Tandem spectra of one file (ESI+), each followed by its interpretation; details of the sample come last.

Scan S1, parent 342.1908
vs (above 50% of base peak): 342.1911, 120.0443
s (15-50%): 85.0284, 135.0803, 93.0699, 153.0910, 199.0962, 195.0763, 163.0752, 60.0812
Level 3: CAR 10:3;O2 | C17H27NO6 | [M+H]+. Only the carbons, unsaturation and extra oxygens of the chain are known. RT 2.0 min.
Assigned peaks: 342.1911: C17H28NO6+ precursor | 199.0962: C10H15O4+ | 163.0752: C10H11O2+ | 153.0910: C9H13O2+ | 135.0803: C9H11O+ | 120.0443: C7H6NO+ | 93.0699: C7H9+ | 85.0284: C4H5O2+ | 60.0812: C3H10N+

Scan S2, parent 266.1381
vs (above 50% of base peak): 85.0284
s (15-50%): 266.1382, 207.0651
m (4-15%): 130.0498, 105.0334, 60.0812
[M]+, C14H20NO4, C[N+](C)(C)CC(CC(=O)O)OC(=O)c1ccccc1, Benzoyl-carnitine [level 2]. Belongs to Benzenoids > Benzene and substituted derivatives. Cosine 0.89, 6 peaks. RT 2.0 min.
Assigned peaks: 266.1382: C14H20NO4+ precursor | 207.0651: C11H11O4+ | 105.0334: C7H5O+ benzoyl | 85.0284: C4H5O2+ acylcarnitine marker | 60.0812: C3H10N+ protonated trimethylamine

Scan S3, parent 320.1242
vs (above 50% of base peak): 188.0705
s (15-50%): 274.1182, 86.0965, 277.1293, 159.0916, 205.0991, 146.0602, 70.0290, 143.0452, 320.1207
Likely formula C15H17N3O5 ([M+H]+, ion C15H18N3O5+). Likely class: Carboxylic acids and derivatives. RT 2.0 min.
Assigned peaks: 320.1207: C15H18N3O5+ precursor | 274.1182: C14H16N3O3+ | 188.0705: C11H10NO2+ | 159.0916: C10H11N2+ | 146.0602: C9H8NO+ | 143.0452: C5H7N2O3+ | 86.0965: C5H12N+ | 70.0290: C3H4NO+
Possible structures for C15H17N3O5 [M+H]+ (probability): aspartyltryptophan, NC(CC(=O)O)C(=O)NC(Cc1c[nH]c2ccccc12)C(=O)O 0.44 | not listed 0.56

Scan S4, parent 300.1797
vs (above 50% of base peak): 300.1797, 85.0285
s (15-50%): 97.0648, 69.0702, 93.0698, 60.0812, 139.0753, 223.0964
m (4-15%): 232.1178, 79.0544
Level 3: CAR 8:2;O | C15H25NO5 | [M+H]+. RT 2.0 min.
Assigned peaks: 300.1797: C15H26NO5+ precursor | 232.1178: C10H18NO5+ | 223.0964: C12H15O4+ | 139.0753: C8H11O2+ | 97.0648: C6H9O+ | 93.0698: C7H9+ | 85.0285: C4H5O2+ | 79.0544: C6H7+ | 69.0702: C5H9+ | 60.0812: C3H10N+

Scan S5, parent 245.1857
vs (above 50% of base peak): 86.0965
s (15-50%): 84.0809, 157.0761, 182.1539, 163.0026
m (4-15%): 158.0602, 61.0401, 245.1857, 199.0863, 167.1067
Likely formula C12H24N2O3 ([M+H]+, ion C12H25N2O3+). Likely class: Carboxylic acids and derivatives. RT 2.0 min.
Assigned peaks: 245.1857: C12H25N2O3+ precursor | 182.1539: C11H20NO+ | 167.1067: C10H15O2+ | 86.0965: C5H12N+ | 84.0809: C5H10N+

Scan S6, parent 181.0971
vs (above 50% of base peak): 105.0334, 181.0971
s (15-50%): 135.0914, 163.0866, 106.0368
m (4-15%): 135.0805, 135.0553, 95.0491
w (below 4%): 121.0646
Composition C9H13N2O2+; not identified further. RT 2.0 min.
Assigned peaks: 181.0971: C9H13N2O2+ precursor | 163.0866: C9H11N2O+ | 135.0914: C8H11N2+ | 135.0553: C7H7N2O+ | 105.0334: C7H5O+ | 95.0491: C6H7O+

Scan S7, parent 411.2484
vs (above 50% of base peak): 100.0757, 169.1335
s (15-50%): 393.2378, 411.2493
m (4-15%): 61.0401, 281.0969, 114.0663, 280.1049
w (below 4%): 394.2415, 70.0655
Best ion formula, uncertain: C21H35N2O6+. RT 2.1 min.
Assigned peaks: 411.2493: C21H35N2O6+ precursor | 393.2378: C21H33N2O5+ | 169.1335: C9H17N2O+ | 100.0757: C5H10NO+

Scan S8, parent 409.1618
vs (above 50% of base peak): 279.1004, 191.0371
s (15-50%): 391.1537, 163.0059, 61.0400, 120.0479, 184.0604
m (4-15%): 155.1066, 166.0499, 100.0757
Likely formula C16H28N2O8S ([M+H]+, ion C16H29N2O8S+). RT 2.1 min.
Assigned peaks: 391.1537: C16H27N2O7S+ | 279.1004: C10H19N2O5S+ | 191.0371: C7H11O4S+ | 184.0604: C8H10NO4+ | 166.0499: C8H8NO3+ | 163.0059: C5H7O4S+ | 155.1066: C9H15O2+ | 120.0479: C4H10NOS+ | 100.0757: C5H10NO+

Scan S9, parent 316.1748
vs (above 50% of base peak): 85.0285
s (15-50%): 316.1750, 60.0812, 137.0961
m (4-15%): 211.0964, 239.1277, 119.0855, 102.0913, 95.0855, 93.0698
CAR 8:2;O2, C15H25NO6, [M+H]+; acylcarnitine by its class-specific fragments. RT 2.1 min.
Assigned peaks: 316.1750: C15H26NO6+ precursor | 239.1277: C13H19O4+ | 211.0964: C11H15O4+ | 137.0961: C9H13O+ | 119.0855: C9H11+ | 102.0913: C5H12NO+ | 95.0855: C7H11+ | 93.0698: C7H9+ | 85.0285: C4H5O2+ | 60.0812: C3H10N+

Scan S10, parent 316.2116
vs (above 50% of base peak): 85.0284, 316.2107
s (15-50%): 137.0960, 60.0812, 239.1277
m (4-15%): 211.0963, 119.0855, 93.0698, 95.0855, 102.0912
CAR 9:1;O, C16H29NO5, [M+H]+; acylcarnitine by its class-specific fragments. RT 2.1 min.
Assigned peaks: 316.2107: C16H30NO5+ precursor | 239.1277: C13H19O4+ | 137.0960: C9H13O+ | 119.0855: C9H11+ | 102.0912: C5H12NO+ | 95.0855: C7H11+ | 93.0698: C7H9+ | 85.0284: C4H5O2+ | 60.0812: C3H10N+

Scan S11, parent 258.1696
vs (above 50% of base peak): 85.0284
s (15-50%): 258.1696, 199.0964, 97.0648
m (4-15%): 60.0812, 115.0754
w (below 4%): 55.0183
[M+H]+ of CAR 6:1, C13H23NO4 (rule-based lipid annotation). RT 2.1 min.
Assigned peaks: 258.1696: C13H24NO4+ precursor | 199.0964: C10H15O4+ | 115.0754: C6H11O2+ | 97.0648: C6H9O+ | 85.0284: C4H5O2+ | 60.0812: C3H10N+

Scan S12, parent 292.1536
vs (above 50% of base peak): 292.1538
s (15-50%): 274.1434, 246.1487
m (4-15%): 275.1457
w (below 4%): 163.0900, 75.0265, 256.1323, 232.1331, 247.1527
Likely formula C16H21NO4 ([M+H]+, ion C16H22NO4+). RT 2.1 min.
Assigned peaks: 292.1538: C16H22NO4+ precursor | 274.1434: C16H20NO3+ | 256.1323: C16H18NO2+ | 246.1487: C15H20NO2+ | 232.1331: C14H18NO2+
Possible structures for C16H21NO4 [M+H]+ (probability): O=C1CC2CC3C(=O)C4(O)N5CCCC13C4(C2)C(O)CC5 0.21 | O=C1C=C2C(O)(CCCN3CCC4=CCC(O)CC423)CO1 0.04 | not listed 0.75

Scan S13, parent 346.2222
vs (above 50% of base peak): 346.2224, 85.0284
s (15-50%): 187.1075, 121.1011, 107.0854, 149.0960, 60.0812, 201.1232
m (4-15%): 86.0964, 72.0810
Fragments are those of a acylcarnitine. Mass fits CAR 10:1;O2, C17H31NO6, as [M+H]+. RT 2.1 min.
Assigned peaks: 346.2224: C17H32NO6+ precursor | 149.0960: C10H13O+ | 121.1011: C9H13+ | 107.0854: C8H11+ | 86.0964: C5H12N+ | 85.0284: C4H5O2+ | 72.0810: C4H10N+ | 60.0812: C3H10N+

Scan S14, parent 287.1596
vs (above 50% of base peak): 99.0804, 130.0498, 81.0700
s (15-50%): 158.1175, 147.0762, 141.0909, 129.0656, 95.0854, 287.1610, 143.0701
Likely formula C13H22N2O5 ([M+H]+, ion C13H23N2O5+). Likely class: Carboxylic acids and derivatives. RT 2.1 min.
Assigned peaks: 287.1610: C13H23N2O5+ precursor | 158.1175: C8H16NO2+ | 147.0762: C5H11N2O3+ | 143.0701: C7H11O3+ | 141.0909: C8H13O2+ | 130.0498: C5H8NO3+ | 129.0656: C5H9N2O2+ | 99.0804: C6H11O+ | 95.0854: C7H11+ | 81.0700: C6H9+

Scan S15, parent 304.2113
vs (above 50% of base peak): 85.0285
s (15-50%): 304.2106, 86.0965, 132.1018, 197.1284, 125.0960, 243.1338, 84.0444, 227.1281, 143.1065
[M+H]+ of CAR 8:0;O, C15H29NO5 (rule-based lipid annotation). Only the carbons, unsaturation and extra oxygens of the chain are known. RT 2.1 min.
Assigned peaks: 304.2106: C15H30NO5+ precursor | 227.1281: C12H19O4+ | 143.1065: C8H15O2+ | 132.1018: C6H14NO2+ | 125.0960: C8H13O+ | 86.0965: C5H12N+ | 85.0285: C4H5O2+ | 84.0444: C4H6NO+

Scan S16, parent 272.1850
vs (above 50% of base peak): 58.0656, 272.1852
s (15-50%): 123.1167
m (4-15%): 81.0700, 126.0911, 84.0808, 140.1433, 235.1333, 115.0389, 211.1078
Likely formula C14H25NO4 ([M+H]+, ion C14H26NO4+). Likely class: Fatty Acyls. RT 2.2 min.
Assigned peaks: 272.1852: C14H26NO4+ precursor | 140.1433: C9H18N+ | 126.0911: C7H12NO+ | 123.1167: C9H15+ | 115.0389: C5H7O3+ | 84.0808: C5H10N+ | 81.0700: C6H9+ | 58.0656: C3H8N+
Possible structures for C14H25NO4 [M+H]+ (probability): COC(=O)CCC(=O)OC1CC(C)(C)NC(C)(C)C1 0.25 | CC1(C)CC(OC(=O)CCCC(=O)O)CC(C)(C)N1 0.23 | CC(CC(=O)OC1CC(C)(C)NC(C)(C)C1)C(=O)O 0.04 | not listed 0.48

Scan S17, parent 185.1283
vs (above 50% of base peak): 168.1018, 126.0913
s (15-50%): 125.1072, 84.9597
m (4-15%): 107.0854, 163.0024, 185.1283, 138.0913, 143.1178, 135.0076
Composition C9H17N2O2+; not identified further. RT 2.2 min.
Assigned peaks: 185.1283: C9H17N2O2+ precursor | 168.1018: C9H14NO2+ | 143.1178: C7H15N2O+ | 138.0913: C8H12NO+ | 126.0913: C7H12NO+ | 125.1072: C7H13N2+ | 107.0854: C8H11+

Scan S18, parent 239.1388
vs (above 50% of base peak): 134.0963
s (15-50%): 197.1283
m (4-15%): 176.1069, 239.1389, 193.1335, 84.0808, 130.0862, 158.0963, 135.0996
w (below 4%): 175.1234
Likely formula C12H18N2O3 ([M+H]+, ion C12H19N2O3+). Likely class: Carboxylic acids and derivatives. RT 2.2 min.
Assigned peaks: 239.1389: C12H19N2O3+ precursor | 197.1283: C10H17N2O2+ | 193.1335: C11H17N2O+ | 176.1069: C11H14NO+ | 158.0963: C11H12N+ | 134.0963: C9H12N+ | 130.0862: C6H12NO2+ | 84.0808: C5H10N+
Possible structures for C12H18N2O3 [M+H]+ (probability): CC(=O)NC(CCCCn1cccc1)C(=O)O (in silico) 0.13 | CC(=O)c1cccn1CCCCC(N)C(=O)O (in silico) 0.06 | not listed 0.81

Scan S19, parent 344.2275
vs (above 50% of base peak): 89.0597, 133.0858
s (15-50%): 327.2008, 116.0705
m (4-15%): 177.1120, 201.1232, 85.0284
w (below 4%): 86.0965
Best structure, with high confidence: heptaethylene glycol, OCCOCCOCCOCCOCCOCCOCCO (C14H30O8, [M+NH4]+). Likely class: Organooxygen compounds. RT 2.2 min.
Assigned peaks: 327.2008: C14H31O8+ | 177.1120: C8H17O4+ | 133.0858: C6H13O3+ | 89.0597: C4H9O2+ | 85.0284: C4H5O2+
Possible structures for C14H30O8 [M+NH4]+ (probability): heptaethylene glycol, OCCOCCOCCOCCOCCOCCOCCO 0.95 | not listed 0.05

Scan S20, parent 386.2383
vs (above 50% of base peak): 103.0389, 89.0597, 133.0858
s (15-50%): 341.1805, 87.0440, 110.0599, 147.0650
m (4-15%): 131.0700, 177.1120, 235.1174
Likely formula C16H32O9 ([M+NH4]+, ion C16H36NO9+). RT 2.2 min.
Assigned peaks: 341.1805: C14H29O9+ | 177.1120: C8H17O4+ | 147.0650: C6H11O4+ | 133.0858: C6H13O3+ | 131.0700: C6H11O3+ | 103.0389: C4H7O3+ | 89.0597: C4H9O2+ | 87.0440: C4H7O2+
Possible structures for C16H32O9 [M+NH4]+ (probability): CCOC(=O)COCCOCCOCCOCCOCCOCCO 0.14 | not listed 0.86

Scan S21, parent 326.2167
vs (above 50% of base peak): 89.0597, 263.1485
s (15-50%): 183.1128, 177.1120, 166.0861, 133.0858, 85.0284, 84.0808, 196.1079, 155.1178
Composition C14H32NO7+; not identified further. Another ion of the same compound would help confirm this. RT 2.2 min.
Assigned peaks: 263.1485: C12H23O6+ | 177.1120: C8H17O4+ | 166.0861: C9H12NO2+ | 133.0858: C6H13O3+ | 89.0597: C4H9O2+ | 85.0284: C4H5O2+ | 84.0808: C5H10N+

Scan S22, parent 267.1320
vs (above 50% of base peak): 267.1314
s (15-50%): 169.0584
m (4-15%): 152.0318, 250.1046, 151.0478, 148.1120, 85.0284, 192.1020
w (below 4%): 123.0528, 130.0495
Composition C11H20N2NaO4+; not identified further. Likely class: Carboxylic acids and derivatives. RT 2.2 min.
Assigned peaks: 267.1314: C11H20N2NaO4+ precursor | 250.1046: C11H17NNaO4+ | 192.1020: C11H14NO2+ | 169.0584: C5H10N2NaO3+ | 152.0318: C5H7NNaO3+ | 151.0478: C5H8N2NaO2+ | 148.1120: C10H14N+ | 130.0495: C5H8NO3+ | 123.0528: C4H8N2NaO+ | 85.0284: C4H5O2+

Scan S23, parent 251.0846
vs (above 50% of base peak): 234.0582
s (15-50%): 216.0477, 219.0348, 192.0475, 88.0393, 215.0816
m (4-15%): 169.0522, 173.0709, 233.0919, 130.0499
Likely formula C12H14N2O2S ([M+H]+, ion C12H15N2O2S+). RT 2.2 min.
Assigned peaks: 234.0582: C12H12NO2S+ | 219.0348: C11H9NO2S+• | 216.0477: C12H10NOS+ | 215.0816: C12H11N2O2+ | 192.0475: C10H10NOS+ | 173.0709: C10H9N2O+ | 169.0522: C11H7NO+• | 88.0393: C3H6NO2+
Possible structures for C12H14N2O2S [M+H]+ (probability): CSc1[nH]c2ccccc2c1CC(N)C(=O)O (in silico) 0.18 | not listed 0.82

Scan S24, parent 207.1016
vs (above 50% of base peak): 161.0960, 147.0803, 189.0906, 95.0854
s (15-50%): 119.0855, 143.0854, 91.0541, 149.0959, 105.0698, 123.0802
Level 4: C12H15O3+. RT 2.2 min.
Assigned peaks: 189.0906: C12H13O2+ | 161.0960: C11H13O+ | 149.0959: C10H13O+ | 147.0803: C10H11O+ | 143.0854: C11H11+ | 123.0802: C8H11O+ | 119.0855: C9H11+ | 105.0698: C8H9+ | 95.0854: C7H11+ | 91.0541: C7H7+

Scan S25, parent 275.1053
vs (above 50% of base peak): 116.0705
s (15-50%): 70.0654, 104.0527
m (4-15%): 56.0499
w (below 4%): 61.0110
Likely formula C11H18N2O4S ([M+H]+, ion C11H19N2O4S+). Likely class: Carboxylic acids and derivatives. RT 2.2 min.
Assigned peaks: 116.0705: C5H10NO2+ | 104.0527: C4H10NS+ | 70.0654: C4H8N+ | 56.0499: C3H6N+
Possible structures for C11H18N2O4S [M+H]+ (probability): CSCCC(NC=O)C(=O)N1CCCC1C(=O)O (in silico) 0.23 | not listed 0.77

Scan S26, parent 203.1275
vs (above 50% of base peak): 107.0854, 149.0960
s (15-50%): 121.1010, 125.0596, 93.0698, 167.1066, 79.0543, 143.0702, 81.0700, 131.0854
Likely formula C10H18O4 ([M+H]+, ion C10H19O4+). RT 2.2 min.
Assigned peaks: 167.1066: C10H15O2+ | 149.0960: C10H13O+ | 143.0702: C7H11O3+ | 131.0854: C10H11+ | 125.0596: C7H9O2+ | 121.1010: C9H13+ | 107.0854: C8H11+ | 93.0698: C7H9+ | 81.0700: C6H9+ | 79.0543: C6H7+

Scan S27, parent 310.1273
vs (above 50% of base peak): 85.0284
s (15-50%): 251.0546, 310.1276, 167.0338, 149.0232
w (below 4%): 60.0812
Composition C15H20NO6+; not identified further. RT 2.3 min.
Assigned peaks: 310.1276: C15H20NO6+ precursor | 251.0546: C12H11O6+ | 167.0338: C8H7O4+ | 149.0232: C8H5O3+ | 85.0284: C4H5O2+

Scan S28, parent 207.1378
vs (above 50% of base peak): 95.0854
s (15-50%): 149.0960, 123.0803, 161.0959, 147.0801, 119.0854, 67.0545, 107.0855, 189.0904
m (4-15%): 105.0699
Composition C13H19O2+; not identified further. RT 2.3 min.
Assigned peaks: 161.0959: C11H13O+ | 149.0960: C10H13O+ | 147.0801: C10H11O+ | 123.0803: C8H11O+ | 119.0854: C9H11+ | 107.0855: C8H11+ | 105.0699: C8H9+ | 95.0854: C7H11+ | 67.0545: C5H7+

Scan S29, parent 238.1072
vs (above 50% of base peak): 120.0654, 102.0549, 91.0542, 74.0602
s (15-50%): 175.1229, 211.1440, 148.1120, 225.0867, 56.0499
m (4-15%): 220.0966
[M+H]+ of C12H15NO4; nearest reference CC(O)C(NC(=O)Cc1ccccc1)C(=O)O, or a close isomer. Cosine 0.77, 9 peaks. RT 2.3 min.
Assigned peaks: 220.0966: C12H14NO3+ | 120.0654: C4H10NO3+ | 102.0549: C4H8NO2+ | 91.0542: C7H7+ | 74.0602: C3H8NO+ | 56.0499: C3H6N+

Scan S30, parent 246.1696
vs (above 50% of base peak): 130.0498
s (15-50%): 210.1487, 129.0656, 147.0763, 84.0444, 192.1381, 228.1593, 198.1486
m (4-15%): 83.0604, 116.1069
Composition C12H24NO4+; not identified further. RT 2.3 min.
Assigned peaks: 228.1593: C12H22NO3+ | 210.1487: C12H20NO2+ | 198.1486: C11H20NO2+ | 192.1381: C12H18NO+ | 130.0498: C5H8NO3+ | 116.1069: C6H14NO+ | 84.0444: C4H6NO+

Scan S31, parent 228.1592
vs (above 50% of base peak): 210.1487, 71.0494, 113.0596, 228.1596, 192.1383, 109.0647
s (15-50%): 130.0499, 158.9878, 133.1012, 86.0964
Composition C12H22NO3+; not identified further. RT 2.3 min.
Assigned peaks: 228.1596: C12H22NO3+ precursor | 210.1487: C12H20NO2+ | 192.1383: C12H18NO+ | 133.1012: C10H13+ | 113.0596: C6H9O2+ | 109.0647: C7H9O+ | 71.0494: C4H7O+

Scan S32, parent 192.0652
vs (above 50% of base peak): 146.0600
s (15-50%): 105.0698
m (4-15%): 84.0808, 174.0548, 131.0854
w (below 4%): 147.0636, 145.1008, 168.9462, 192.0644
Composition C10H10NO3+; not identified further. Likely class: Indoles and derivatives. Possibly formed in the source. RT 2.3 min.
Assigned peaks: 192.0644: C10H10NO3+ precursor | 174.0548: C10H8NO2+ | 146.0600: C9H8NO+ | 105.0698: C8H9+

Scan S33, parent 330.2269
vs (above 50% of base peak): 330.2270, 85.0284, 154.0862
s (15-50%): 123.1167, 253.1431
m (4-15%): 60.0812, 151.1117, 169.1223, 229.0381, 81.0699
CAR 10:1;O, C17H31NO5, [M+H]+; acylcarnitine by its class-specific fragments. RT 2.3 min.
Assigned peaks: 330.2270: C17H32NO5+ precursor | 253.1431: C14H21O4+ | 169.1223: C10H17O2+ | 154.0862: C8H12NO2+ | 151.1117: C10H15O+ | 123.1167: C9H15+ | 85.0284: C4H5O2+ | 81.0699: C6H9+ | 60.0812: C3H10N+

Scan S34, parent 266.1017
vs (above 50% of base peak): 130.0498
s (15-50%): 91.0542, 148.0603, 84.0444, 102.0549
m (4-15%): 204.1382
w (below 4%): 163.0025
[M+H]+ of N-Phenylacetylglutamic acid (C13H15NO5); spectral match. O=C(O)CCC(NC(=O)Cc1ccccc1)C(=O)O. Compound class: Organic acids and derivatives / Carboxylic acids and derivatives. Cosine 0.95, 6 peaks. RT 2.3 min.
Assigned peaks: 148.0603: C5H10NO4+ | 130.0498: C5H8NO3+ | 102.0549: C4H8NO2+ | 91.0542: C7H7+ benzyl/tropylium | 84.0444: C4H6NO+

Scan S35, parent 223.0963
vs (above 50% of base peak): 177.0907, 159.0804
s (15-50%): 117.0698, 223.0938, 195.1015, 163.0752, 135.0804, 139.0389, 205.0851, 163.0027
Level 4: C12H14O4 | [M+H]+. RT 2.3 min.
Assigned peaks: 223.0938: C12H15O4+ precursor | 205.0851: C12H13O3+ | 195.1015: C11H15O3+ | 177.0907: C11H13O2+ | 163.0752: C10H11O2+ | 159.0804: C11H11O+ | 139.0389: C7H7O3+ | 135.0804: C9H11O+ | 117.0698: C9H9+

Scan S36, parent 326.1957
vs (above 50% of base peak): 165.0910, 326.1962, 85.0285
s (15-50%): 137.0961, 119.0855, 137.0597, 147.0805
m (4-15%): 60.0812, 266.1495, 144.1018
CAR 10:3;O, C17H27NO5, [M+H]+; acylcarnitine by its class-specific fragments. RT 2.3 min.
Assigned peaks: 326.1962: C17H28NO5+ precursor | 165.0910: C10H13O2+ | 147.0805: C10H11O+ | 144.1018: C7H14NO2+ | 137.0961: C9H13O+ | 137.0597: C8H9O2+ | 119.0855: C9H11+ | 85.0285: C4H5O2+ | 60.0812: C3H10N+

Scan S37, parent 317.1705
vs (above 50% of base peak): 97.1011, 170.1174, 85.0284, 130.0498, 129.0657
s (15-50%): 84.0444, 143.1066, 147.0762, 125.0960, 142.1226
Likely formula C14H24N2O6 ([M+H]+, ion C14H25N2O6+). Likely class: Carboxylic acids and derivatives. RT 2.3 min.
Assigned peaks: 170.1174: C9H16NO2+ | 147.0762: C5H11N2O3+ | 143.1066: C8H15O2+ | 142.1226: C8H16NO+ | 130.0498: C5H8NO3+ | 129.0657: C5H9N2O2+ | 125.0960: C8H13O+ | 97.1011: C7H13+ | 85.0284: C4H5O2+ | 84.0444: C4H6NO+

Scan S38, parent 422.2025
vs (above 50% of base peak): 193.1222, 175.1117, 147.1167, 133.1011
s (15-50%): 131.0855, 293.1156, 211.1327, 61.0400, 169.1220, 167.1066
Likely formula C18H28O10 ([M+NH4]+, ion C18H32NO10+). RT 2.4 min.
Assigned peaks: 211.1327: C12H19O3+ | 193.1222: C12H17O2+ | 175.1117: C12H15O+ | 169.1220: C10H17O2+ | 167.1066: C10H15O2+ | 147.1167: C11H15+ | 133.1011: C10H13+ | 131.0855: C10H11+

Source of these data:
Sample origin: Homo sapiens
Instrument: Q Exactive
Sample: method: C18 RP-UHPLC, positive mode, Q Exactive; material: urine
Study: IIN - Seed Urine Data
Tags: Urine, Diabetes, Human
MassIVE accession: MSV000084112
